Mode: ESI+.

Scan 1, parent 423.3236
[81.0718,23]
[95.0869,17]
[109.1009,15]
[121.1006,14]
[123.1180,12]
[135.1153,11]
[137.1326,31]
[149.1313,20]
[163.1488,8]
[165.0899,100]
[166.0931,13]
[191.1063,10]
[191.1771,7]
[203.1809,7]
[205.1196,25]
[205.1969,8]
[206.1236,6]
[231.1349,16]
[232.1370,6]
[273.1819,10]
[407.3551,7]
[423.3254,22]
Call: The ion is C29H43O2+. Estimated probability 0.97. RT 12.3 min.
Annotated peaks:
95.0869 = C7H11+
109.1009 = C8H13+
121.1006 = C9H13+
123.1180 = C9H15+
135.1153 = C10H15+
137.1326 = C10H17+
149.1313 = C11H17+
163.1488 = C12H19+
165.0899 = C10H13O2+
191.1063 = C12H15O2+
191.1771 = C14H23+
203.1809 = C15H23+
205.1196 = C13H17O2+
205.1969 = C15H25+
231.1349 = C15H19O2+
273.1819 = C18H25O2+
423.3254 = precursor
Ranked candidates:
0.22 Vatiquinone, CC(C)=CCCC(C)=CCCC(C)=CCCC(C)(O)CCC1=C(C)C(=O)C(C)=C(C)C1=O as [M+H-H2O]+
0.14 CC(C)=CCCC(C)=CC=CC(C)=CCCC1(C)CCc2c(C)c(O)c(C)c(C)c2O1 as [M+H]+
0.64 not listed

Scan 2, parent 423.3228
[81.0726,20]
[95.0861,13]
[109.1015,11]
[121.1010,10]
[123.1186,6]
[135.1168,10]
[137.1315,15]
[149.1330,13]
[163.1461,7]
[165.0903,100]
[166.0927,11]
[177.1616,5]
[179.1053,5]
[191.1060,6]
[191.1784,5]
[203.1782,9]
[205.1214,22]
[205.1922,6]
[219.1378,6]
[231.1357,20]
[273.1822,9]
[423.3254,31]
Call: The ion is C29H43O2+. Likely class: Prenol lipids. Estimated probability 1.00. RT 12.3 min.
Annotated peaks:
95.0861 = C7H11+
109.1015 = C8H13+
121.1010 = C9H13+
135.1168 = C10H15+
137.1315 = C10H17+
149.1330 = C11H17+
163.1461 = C12H19+
165.0903 = C10H13O2+
177.1616 = C13H21+
179.1053 = C11H15O2+
191.1060 = C12H15O2+
191.1784 = C14H23+
203.1782 = C15H23+
205.1214 = C13H17O2+
205.1922 = C15H25+
219.1378 = C14H19O2+
231.1357 = C15H19O2+
273.1822 = C18H25O2+
423.3254 = precursor
Ranked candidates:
0.30 Vatiquinone, CC(C)=CCCC(C)=CCCC(C)=CCCC(C)(O)CCC1=C(C)C(=O)C(C)=C(C)C1=O as [M+H-H2O]+
0.10 CC(C)=CCCC(C)=CC=CC(C)=CCCC1(C)CCc2c(C)c(O)c(C)c(C)c2O1 as [M+H]+
0.60 not listed

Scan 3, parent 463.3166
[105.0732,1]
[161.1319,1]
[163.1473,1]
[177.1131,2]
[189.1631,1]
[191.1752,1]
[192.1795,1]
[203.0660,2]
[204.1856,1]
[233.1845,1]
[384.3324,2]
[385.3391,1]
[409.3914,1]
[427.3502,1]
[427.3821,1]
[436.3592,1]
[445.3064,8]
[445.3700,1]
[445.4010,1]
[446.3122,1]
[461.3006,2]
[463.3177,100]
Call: The ion is C29H44NaO3+. Likely class: Prenol lipids. This ion alone may not settle the call. Estimated probability 0.92. RT 12.2 min.
Annotated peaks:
161.1319 = C12H17+
203.0660 = C10H12NaO3+
233.1845 = C14H26NaO+
445.3064 = C29H42NaO2+
463.3177 = precursor

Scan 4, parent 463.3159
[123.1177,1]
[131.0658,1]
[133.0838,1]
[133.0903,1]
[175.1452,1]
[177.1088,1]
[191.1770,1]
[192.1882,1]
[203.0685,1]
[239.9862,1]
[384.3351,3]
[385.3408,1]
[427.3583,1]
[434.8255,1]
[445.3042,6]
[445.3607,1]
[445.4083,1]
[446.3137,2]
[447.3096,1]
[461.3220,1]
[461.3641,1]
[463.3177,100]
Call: The ion is C29H44NaO3+. Likely class: Prenol lipids. This ion alone may not settle the call. Estimated probability 0.93. RT 12.2 min.
Annotated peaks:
123.1177 = C9H15+
445.3042 = C29H42NaO2+
463.3177 = precursor

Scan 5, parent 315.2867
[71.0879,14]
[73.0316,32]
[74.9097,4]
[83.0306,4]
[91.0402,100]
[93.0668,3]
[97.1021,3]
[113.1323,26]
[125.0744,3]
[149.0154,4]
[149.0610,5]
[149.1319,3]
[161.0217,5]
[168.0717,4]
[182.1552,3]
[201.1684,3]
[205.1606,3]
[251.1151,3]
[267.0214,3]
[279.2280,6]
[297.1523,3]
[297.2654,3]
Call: Likely formula C19H38O3 ([M+H]+, ion C19H39O3+). Likely class: Fatty Acyls. Estimated probability 0.93. RT 12.2 min.
Annotated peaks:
91.0402 = C3H7O3+
113.1323 = C8H17+
Ranked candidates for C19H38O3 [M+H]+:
0.10 2-ethylhexyl 3-(2-ethylhexoxy)propanoate, CCCCC(CC)COCCC(=O)OCC(CC)CCCC
0.90 not listed

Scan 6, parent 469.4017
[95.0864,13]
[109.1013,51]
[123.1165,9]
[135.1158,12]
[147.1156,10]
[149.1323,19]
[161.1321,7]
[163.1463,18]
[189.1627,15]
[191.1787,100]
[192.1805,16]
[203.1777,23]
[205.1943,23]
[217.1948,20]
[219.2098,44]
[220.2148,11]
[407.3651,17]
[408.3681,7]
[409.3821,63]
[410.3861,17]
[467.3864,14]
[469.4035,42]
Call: The ion is C32H53O2+. Likely class: Prenol lipids. Estimated probability 1.00. RT 12.8 min.
Annotated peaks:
95.0864 = C7H11+
109.1013 = C8H13+
123.1165 = C9H15+
135.1158 = C10H15+
147.1156 = C11H15+
149.1323 = C11H17+
161.1321 = C12H17+
163.1463 = C12H19+
189.1627 = C14H21+
191.1787 = C14H23+
203.1777 = C15H23+
205.1943 = C15H25+
217.1948 = C16H25+
219.2098 = C16H27+
407.3651 = C30H47+
409.3821 = C30H49+
469.4035 = precursor

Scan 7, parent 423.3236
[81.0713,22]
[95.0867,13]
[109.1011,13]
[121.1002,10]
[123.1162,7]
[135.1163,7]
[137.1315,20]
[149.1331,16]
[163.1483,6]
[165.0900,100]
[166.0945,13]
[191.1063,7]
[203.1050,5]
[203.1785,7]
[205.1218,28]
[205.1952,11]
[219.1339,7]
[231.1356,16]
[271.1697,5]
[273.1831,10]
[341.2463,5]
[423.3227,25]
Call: The ion is C29H43O2+. Estimated probability 1.00. RT 12.2 min.
Annotated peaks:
81.0713 = C6H9+
95.0867 = C7H11+
109.1011 = C8H13+
121.1002 = C9H13+
123.1162 = C9H15+
135.1163 = C10H15+
137.1315 = C10H17+
149.1331 = C11H17+
163.1483 = C12H19+
165.0900 = C10H13O2+
191.1063 = C12H15O2+
203.1050 = C13H15O2+
203.1785 = C15H23+
205.1218 = C13H17O2+
205.1952 = C15H25+
231.1356 = C15H19O2+
271.1697 = C18H23O2+
273.1831 = C18H25O2+
341.2463 = C23H33O2+
423.3227 = precursor
Ranked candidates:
0.30 Vatiquinone, CC(C)=CCCC(C)=CCCC(C)=CCCC(C)(O)CCC1=C(C)C(=O)C(C)=C(C)C1=O as [M+H-H2O]+
0.10 CC(C)=CCCC(C)=CC=CC(C)=CCCC1(C)CCc2c(C)c(O)c(C)c(C)c2O1 as [M+H]+
0.60 not listed

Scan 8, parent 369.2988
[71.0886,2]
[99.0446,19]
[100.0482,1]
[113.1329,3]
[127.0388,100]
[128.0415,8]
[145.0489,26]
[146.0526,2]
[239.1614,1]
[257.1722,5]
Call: Likely formula C22H40O4 ([M+H]+, ion C22H41O4+). Likely class: Fatty Acyls. Estimated probability 0.97. RT 12.7 min.
Annotated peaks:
99.0446 = C5H7O2+
127.0388 = C6H7O3+
145.0489 = C6H9O4+
257.1722 = C14H25O4+

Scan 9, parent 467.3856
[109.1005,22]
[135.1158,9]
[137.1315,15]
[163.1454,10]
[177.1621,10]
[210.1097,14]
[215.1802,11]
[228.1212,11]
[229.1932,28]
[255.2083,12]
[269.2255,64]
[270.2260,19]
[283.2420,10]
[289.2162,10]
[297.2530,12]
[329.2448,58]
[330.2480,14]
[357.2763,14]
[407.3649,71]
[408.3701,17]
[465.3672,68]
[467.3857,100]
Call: The ion is C32H51O2+. Estimated probability 0.94. RT 13.1 min.
Annotated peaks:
109.1005 = C8H13+
135.1158 = C10H15+
137.1315 = C10H17+
177.1621 = C13H21+
215.1802 = C16H23+
229.1932 = C17H25+
255.2083 = C19H27+
269.2255 = C20H29+
283.2420 = C21H31+
289.2162 = C19H29O2+
329.2448 = C22H33O2+
357.2763 = C24H37O2+
407.3649 = C30H47+
467.3857 = precursor

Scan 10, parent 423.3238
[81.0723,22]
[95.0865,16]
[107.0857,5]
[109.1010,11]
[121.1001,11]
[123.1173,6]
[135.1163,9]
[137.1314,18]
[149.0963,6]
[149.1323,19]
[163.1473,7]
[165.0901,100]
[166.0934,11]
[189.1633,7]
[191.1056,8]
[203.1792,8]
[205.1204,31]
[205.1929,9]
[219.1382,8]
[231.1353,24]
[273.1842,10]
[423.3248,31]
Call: The ion is C29H43O2+. Likely class: Prenol lipids. Estimated probability 1.00. RT 12.2 min.
Annotated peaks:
95.0865 = C7H11+
107.0857 = C8H11+
109.1010 = C8H13+
121.1001 = C9H13+
123.1173 = C9H15+
135.1163 = C10H15+
137.1314 = C10H17+
149.0963 = C10H13O+
149.1323 = C11H17+
163.1473 = C12H19+
165.0901 = C10H13O2+
189.1633 = C14H21+
191.1056 = C12H15O2+
203.1792 = C15H23+
205.1204 = C13H17O2+
205.1929 = C15H25+
219.1382 = C14H19O2+
231.1353 = C15H19O2+
273.1842 = C18H25O2+
423.3248 = precursor
Ranked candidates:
0.30 Vatiquinone, CC(C)=CCCC(C)=CCCC(C)=CCCC(C)(O)CCC1=C(C)C(=O)C(C)=C(C)C1=O as [M+H-H2O]+
0.10 CC(C)=CCCC(C)=CC=CC(C)=CCCC1(C)CCc2c(C)c(O)c(C)c(C)c2O1 as [M+H]+
0.60 not listed

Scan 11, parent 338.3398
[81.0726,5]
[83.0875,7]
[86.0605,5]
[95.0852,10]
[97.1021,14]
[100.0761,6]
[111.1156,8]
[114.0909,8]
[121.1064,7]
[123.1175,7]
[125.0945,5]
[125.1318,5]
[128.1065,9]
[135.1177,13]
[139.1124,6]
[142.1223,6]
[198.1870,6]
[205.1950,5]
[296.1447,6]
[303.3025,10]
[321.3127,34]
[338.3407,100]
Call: Likely formula C22H43NO ([M+H]+, ion C22H44NO+). Estimated probability 0.95. RT 12.4 min.
Annotated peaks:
86.0605 = C4H8NO+
95.0852 = C7H11+
97.1021 = C7H13+
100.0761 = C5H10NO+
111.1156 = C8H15+
114.0909 = C6H12NO+
123.1175 = C9H15+
125.0945 = C8H13O+
125.1318 = C9H17+
128.1065 = C7H14NO+
135.1177 = C10H15+
139.1124 = C9H15O+
142.1223 = C8H16NO+
198.1870 = C12H24NO+
303.3025 = C22H39+
321.3127 = C22H41O+
338.3407 = precursor

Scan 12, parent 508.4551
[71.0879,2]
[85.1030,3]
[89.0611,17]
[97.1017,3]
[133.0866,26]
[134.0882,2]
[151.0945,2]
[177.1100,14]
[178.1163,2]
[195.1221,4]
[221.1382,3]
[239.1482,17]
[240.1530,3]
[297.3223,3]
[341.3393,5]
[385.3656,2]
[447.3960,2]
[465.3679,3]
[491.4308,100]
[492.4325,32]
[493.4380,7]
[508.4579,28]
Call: Likely formula C28H58O6 ([M+NH4]+, ion C28H62NO6+). Likely class: Organooxygen compounds. Estimated probability 0.98. RT 12.8 min.
Annotated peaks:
239.1482 = C10H23O6+
491.4308 = C28H59O6+
508.4579 = precursor
Ranked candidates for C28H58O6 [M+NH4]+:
0.44 2-[2-[2-[2-(2-octadecoxyethoxy)ethoxy]ethoxy]ethoxy]ethanol, CCCCCCCCCCCCCCCCCCOCCOCCOCCOCCOCCO
0.56 not listed

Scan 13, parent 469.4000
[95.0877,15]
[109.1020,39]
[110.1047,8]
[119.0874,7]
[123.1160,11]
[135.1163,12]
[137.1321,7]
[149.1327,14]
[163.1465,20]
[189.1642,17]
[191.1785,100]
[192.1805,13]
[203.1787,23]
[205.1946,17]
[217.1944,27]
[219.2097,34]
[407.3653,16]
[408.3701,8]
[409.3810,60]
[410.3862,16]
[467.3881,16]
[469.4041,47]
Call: The ion is C32H53O2+. Estimated probability 1.00. RT 12.8 min.
Annotated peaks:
109.1020 = C8H13+
123.1160 = C9H15+
135.1163 = C10H15+
137.1321 = C10H17+
149.1327 = C11H17+
163.1465 = C12H19+
189.1642 = C14H21+
191.1785 = C14H23+
203.1787 = C15H23+
205.1946 = C15H25+
217.1944 = C16H25+
219.2097 = C16H27+
407.3653 = C30H47+
409.3810 = C30H49+
469.4041 = precursor

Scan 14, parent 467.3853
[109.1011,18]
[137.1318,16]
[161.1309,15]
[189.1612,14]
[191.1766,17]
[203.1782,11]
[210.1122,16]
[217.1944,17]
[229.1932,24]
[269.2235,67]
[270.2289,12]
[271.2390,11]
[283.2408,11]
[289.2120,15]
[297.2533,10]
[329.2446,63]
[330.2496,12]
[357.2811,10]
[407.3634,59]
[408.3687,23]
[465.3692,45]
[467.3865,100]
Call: The ion is C32H51O2+. Estimated probability 0.94. RT 13.1 min.
Annotated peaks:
109.1011 = C8H13+
137.1318 = C10H17+
161.1309 = C12H17+
189.1612 = C14H21+
203.1782 = C15H23+
217.1944 = C16H25+
229.1932 = C17H25+
269.2235 = C20H29+
271.2390 = C20H31+
283.2408 = C21H31+
329.2446 = C22H33O2+
357.2811 = C24H37O2+
407.3634 = C30H47+
467.3865 = precursor

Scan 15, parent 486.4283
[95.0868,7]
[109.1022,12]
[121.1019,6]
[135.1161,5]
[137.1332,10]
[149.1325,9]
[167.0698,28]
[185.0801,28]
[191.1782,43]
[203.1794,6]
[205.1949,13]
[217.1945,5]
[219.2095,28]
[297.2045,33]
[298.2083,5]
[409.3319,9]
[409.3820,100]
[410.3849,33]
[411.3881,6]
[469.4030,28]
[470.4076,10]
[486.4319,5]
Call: Likely formula C32H52O2 ([M+NH4]+, ion C32H56NO2+). Likely class: Prenol lipids. Estimated probability 0.90. RT 12.8 min.
Annotated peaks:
95.0868 = C7H11+
109.1022 = C8H13+
121.1019 = C9H13+
135.1161 = C10H15+
137.1332 = C10H17+
149.1325 = C11H17+
191.1782 = C14H23+
203.1794 = C15H23+
205.1949 = C15H25+
217.1945 = C16H25+
219.2095 = C16H27+
409.3820 = C30H49+
469.4030 = C32H53O2+
486.4319 = precursor
Ranked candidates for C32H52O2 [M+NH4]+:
0.18 lupeol acetate, C=C(C)C1CCC2(C)CCC3(C)C(CCC4C5(C)CCC(OC(C)=O)C(C)(C)C5CCC43C)C12
0.12 taraxasterol acetate, C=C1CCC2(C)CCC3(C)C(CCC4C5(C)CCC(OC(C)=O)C(C)(C)C5CCC43C)C2C1C
0.09 Germanicol acetate, CC(=O)OC1CCC2(C)C(CCC3(C)C2CCC2C4=CC(C)(C)CCC4(C)CCC23C)C1(C)C
0.61 not listed

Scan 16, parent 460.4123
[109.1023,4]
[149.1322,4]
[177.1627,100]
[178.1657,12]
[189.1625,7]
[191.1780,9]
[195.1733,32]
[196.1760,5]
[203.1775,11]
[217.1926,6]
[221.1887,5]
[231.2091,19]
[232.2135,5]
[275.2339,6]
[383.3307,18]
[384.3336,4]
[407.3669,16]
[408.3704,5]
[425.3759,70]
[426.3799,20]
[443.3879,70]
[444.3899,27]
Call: Likely formula C30H50O2 ([M+NH4]+, ion C30H54NO2+). Estimated probability 0.98. RT 12.5 min.
Annotated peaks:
109.1023 = C8H13+
149.1322 = C11H17+
177.1627 = C13H21+
189.1625 = C14H21+
191.1780 = C14H23+
195.1733 = C13H23O+
203.1775 = C15H23+
217.1926 = C16H25+
221.1887 = C15H25O+
231.2091 = C17H27+
275.2339 = C19H31O+
383.3307 = C27H43O+
407.3669 = C30H47+
425.3759 = C30H49O+
443.3879 = C30H51O2+

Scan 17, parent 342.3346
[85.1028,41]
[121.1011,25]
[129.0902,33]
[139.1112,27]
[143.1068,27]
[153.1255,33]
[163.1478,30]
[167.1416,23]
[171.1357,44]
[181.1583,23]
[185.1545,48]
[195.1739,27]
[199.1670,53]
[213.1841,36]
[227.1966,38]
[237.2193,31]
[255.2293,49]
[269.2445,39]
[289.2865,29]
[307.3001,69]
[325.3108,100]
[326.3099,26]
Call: The ion is C21H44NO2+. Estimated probability 0.99. RT 12.2 min.
Annotated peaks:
85.1028 = C6H13+
121.1011 = C9H13+
129.0902 = C7H13O2+
139.1112 = C9H15O+
143.1068 = C8H15O2+
153.1255 = C10H17O+
163.1478 = C12H19+
167.1416 = C11H19O+
171.1357 = C10H19O2+
181.1583 = C12H21O+
185.1545 = C11H21O2+
199.1670 = C12H23O2+
213.1841 = C13H25O2+
255.2293 = C16H31O2+
269.2445 = C17H33O2+
289.2865 = C21H37+
307.3001 = C21H39O+
325.3108 = C21H41O2+
Ranked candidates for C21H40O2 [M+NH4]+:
0.10 10-[(1R,2S)-2-octylcyclopropyl]decanoic acid, CCCCCCCCC1CC1CCCCCCCCCC(=O)O
0.90 not listed

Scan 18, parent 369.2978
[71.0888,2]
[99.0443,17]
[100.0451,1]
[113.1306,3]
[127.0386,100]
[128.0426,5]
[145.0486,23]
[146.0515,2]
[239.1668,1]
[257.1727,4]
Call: Likely formula C22H40O4 ([M+H]+, ion C22H41O4+). Likely class: Fatty Acyls. Estimated probability 0.97. RT 12.7 min.
Annotated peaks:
99.0443 = C5H7O2+
127.0386 = C6H7O3+
145.0486 = C6H9O4+
257.1727 = C14H25O4+

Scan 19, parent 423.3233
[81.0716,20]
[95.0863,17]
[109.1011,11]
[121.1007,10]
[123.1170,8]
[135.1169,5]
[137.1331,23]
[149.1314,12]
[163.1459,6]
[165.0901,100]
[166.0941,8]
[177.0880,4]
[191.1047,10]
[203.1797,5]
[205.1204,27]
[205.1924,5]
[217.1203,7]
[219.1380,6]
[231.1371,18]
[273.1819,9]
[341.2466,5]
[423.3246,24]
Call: The ion is C29H43O2+. Likely class: Prenol lipids. Estimated probability 1.00. RT 12.3 min.
Annotated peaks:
95.0863 = C7H11+
109.1011 = C8H13+
121.1007 = C9H13+
123.1170 = C9H15+
135.1169 = C10H15+
137.1331 = C10H17+
149.1314 = C11H17+
163.1459 = C12H19+
165.0901 = C10H13O2+
191.1047 = C12H15O2+
203.1797 = C15H23+
205.1204 = C13H17O2+
205.1924 = C15H25+
217.1203 = C14H17O2+
219.1380 = C14H19O2+
231.1371 = C15H19O2+
273.1819 = C18H25O2+
341.2466 = C23H33O2+
423.3246 = precursor
Ranked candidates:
0.30 Vatiquinone, CC(C)=CCCC(C)=CCCC(C)=CCCC(C)(O)CCC1=C(C)C(=O)C(C)=C(C)C1=O as [M+H-H2O]+
0.10 CC(C)=CCCC(C)=CC=CC(C)=CCCC1(C)CCc2c(C)c(O)c(C)c(C)c2O1 as [M+H]+
0.60 not listed

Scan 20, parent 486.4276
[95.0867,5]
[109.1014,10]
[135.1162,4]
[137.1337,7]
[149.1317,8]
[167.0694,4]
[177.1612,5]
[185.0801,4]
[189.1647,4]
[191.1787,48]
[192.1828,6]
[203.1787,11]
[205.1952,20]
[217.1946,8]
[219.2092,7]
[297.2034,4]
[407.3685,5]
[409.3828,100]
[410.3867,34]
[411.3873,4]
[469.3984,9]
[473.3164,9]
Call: Likely formula C32H52O2 ([M+NH4]+, ion C32H56NO2+). Likely class: Prenol lipids. Estimated probability 0.92. RT 12.8 min.
Annotated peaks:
95.0867 = C7H11+
109.1014 = C8H13+
135.1162 = C10H15+
137.1337 = C10H17+
149.1317 = C11H17+
189.1647 = C14H21+
191.1787 = C14H23+
203.1787 = C15H23+
205.1952 = C15H25+
217.1946 = C16H25+
219.2092 = C16H27+
407.3685 = C30H47+
409.3828 = C30H49+
469.3984 = C32H53O2+
Ranked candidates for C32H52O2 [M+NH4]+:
0.19 lupeol acetate, C=C(C)C1CCC2(C)CCC3(C)C(CCC4C5(C)CCC(OC(C)=O)C(C)(C)C5CCC43C)C12
0.12 taraxasterol acetate, C=C1CCC2(C)CCC3(C)C(CCC4C5(C)CCC(OC(C)=O)C(C)(C)C5CCC43C)C2C1C
0.09 Germanicol acetate, CC(=O)OC1CCC2(C)C(CCC3(C)C2CCC2C4=CC(C)(C)CCC4(C)CCC23C)C1(C)C
0.60 not listed

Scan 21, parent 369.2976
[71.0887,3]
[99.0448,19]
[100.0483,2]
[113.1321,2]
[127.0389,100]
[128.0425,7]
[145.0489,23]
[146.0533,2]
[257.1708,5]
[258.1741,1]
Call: Likely formula C22H40O4 ([M+H]+, ion C22H41O4+). Likely class: Fatty Acyls. Estimated probability 0.97. RT 12.6 min.
Annotated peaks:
99.0448 = C5H7O2+
127.0389 = C6H7O3+
145.0489 = C6H9O4+

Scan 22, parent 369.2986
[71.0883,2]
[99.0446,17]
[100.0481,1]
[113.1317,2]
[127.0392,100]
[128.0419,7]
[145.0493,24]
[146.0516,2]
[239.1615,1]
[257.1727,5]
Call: Likely formula C22H40O4 ([M+H]+, ion C22H41O4+). Estimated probability 0.97. RT 12.6 min.
Annotated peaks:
99.0446 = C5H7O2+
127.0392 = C6H7O3+
145.0493 = C6H9O4+
257.1727 = C14H25O4+

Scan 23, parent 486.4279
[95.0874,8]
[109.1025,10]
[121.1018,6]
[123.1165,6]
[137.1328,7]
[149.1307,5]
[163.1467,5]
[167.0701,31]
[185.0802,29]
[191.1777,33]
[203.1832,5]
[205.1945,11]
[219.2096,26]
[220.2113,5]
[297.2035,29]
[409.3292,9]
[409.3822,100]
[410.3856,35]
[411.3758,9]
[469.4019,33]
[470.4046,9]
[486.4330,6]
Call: The ion is C32H56NO2+. Likely class: Prenol lipids. Estimated probability 0.99. RT 12.8 min.
Annotated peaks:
109.1025 = C8H13+
121.1018 = C9H13+
123.1165 = C9H15+
137.1328 = C10H17+
149.1307 = C11H17+
163.1467 = C12H19+
191.1777 = C14H23+
205.1945 = C15H25+
219.2096 = C16H27+
409.3822 = C30H49+
469.4019 = C32H53O2+
486.4330 = precursor

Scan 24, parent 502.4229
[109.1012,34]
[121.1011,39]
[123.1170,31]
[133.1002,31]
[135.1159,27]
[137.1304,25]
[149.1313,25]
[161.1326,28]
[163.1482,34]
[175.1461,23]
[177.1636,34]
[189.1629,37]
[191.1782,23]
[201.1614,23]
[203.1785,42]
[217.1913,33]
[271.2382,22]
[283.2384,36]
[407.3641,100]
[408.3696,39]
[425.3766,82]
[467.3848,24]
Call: Likely formula C32H52O3 ([M+NH4]+, ion C32H56NO3+). Estimated probability 0.95. RT 13.1 min.
Annotated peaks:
109.1012 = C8H13+
121.1011 = C9H13+
123.1170 = C9H15+
133.1002 = C10H13+
135.1159 = C10H15+
137.1304 = C10H17+
149.1313 = C11H17+
161.1326 = C12H17+
163.1482 = C12H19+
175.1461 = C13H19+
177.1636 = C13H21+
189.1629 = C14H21+
191.1782 = C14H23+
201.1614 = C15H21+
203.1785 = C15H23+
283.2384 = C21H31+
407.3641 = C30H47+
425.3766 = C30H49O+
467.3848 = C32H51O2+

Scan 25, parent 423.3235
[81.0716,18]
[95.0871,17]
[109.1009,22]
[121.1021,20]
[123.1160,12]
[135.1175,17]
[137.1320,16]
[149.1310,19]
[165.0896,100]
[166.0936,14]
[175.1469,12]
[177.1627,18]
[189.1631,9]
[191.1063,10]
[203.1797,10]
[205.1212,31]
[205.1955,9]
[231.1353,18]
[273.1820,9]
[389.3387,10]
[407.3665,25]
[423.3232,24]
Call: The ion is C29H43O2+. Likely class: Prenol lipids. Estimated probability 1.00. RT 12.3 min.
Annotated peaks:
95.0871 = C7H11+
109.1009 = C8H13+
121.1021 = C9H13+
123.1160 = C9H15+
135.1175 = C10H15+
137.1320 = C10H17+
149.1310 = C11H17+
165.0896 = C10H13O2+
175.1469 = C13H19+
177.1627 = C13H21+
189.1631 = C14H21+
191.1063 = C12H15O2+
203.1797 = C15H23+
205.1212 = C13H17O2+
205.1955 = C15H25+
231.1353 = C15H19O2+
273.1820 = C18H25O2+
423.3232 = precursor
Ranked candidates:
0.30 Vatiquinone, CC(C)=CCCC(C)=CCCC(C)=CCCC(C)(O)CCC1=C(C)C(=O)C(C)=C(C)C1=O as [M+H-H2O]+
0.10 CC(C)=CCCC(C)=CC=CC(C)=CCCC1(C)CCc2c(C)c(O)c(C)c(C)c2O1 as [M+H]+
0.60 not listed

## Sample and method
Organism or sample type: Euphorbia milii
Mass spectrometer: Maxis II q-TOF
Preparation in this study: Plant extracts analysed on a Maxis II q-TOF with MS2 acquisition; solvent blanks and pooled QC injections interspersed.
Sample: material: stem
Project: Various plant parts
Tags: Euphorbia, LC-MS
